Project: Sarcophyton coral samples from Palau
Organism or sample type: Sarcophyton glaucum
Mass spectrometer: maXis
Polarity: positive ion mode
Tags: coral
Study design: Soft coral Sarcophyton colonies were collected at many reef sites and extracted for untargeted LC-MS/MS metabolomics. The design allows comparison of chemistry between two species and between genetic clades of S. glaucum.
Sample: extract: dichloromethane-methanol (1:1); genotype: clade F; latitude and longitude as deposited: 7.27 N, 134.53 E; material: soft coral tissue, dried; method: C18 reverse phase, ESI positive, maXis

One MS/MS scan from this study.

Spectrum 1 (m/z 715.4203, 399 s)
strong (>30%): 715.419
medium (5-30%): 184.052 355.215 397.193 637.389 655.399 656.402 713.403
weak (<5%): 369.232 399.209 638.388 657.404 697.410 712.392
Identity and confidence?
Formula C38H51FN10O3 ([M+H]+), rings plus double bonds: 18. No structure assigned.
Annotated peaks: m/z 184.052 C7H7FN3O2+; m/z 355.215 C17H28FN4O3+; m/z 369.232 C26H29N2+; m/z 397.193 C23H26FN2O3+; m/z 399.209 C23H28FN2O3+; m/z 637.389 C36H46FN10+; m/z 638.388 C37H47FN8O+•; m/z 655.399 C36H48FN10O+; m/z 656.402 C36H50N9O3+; m/z 697.410 C38H50FN10O2+; m/z 715.419 C38H52FN10O3+ (precursor)
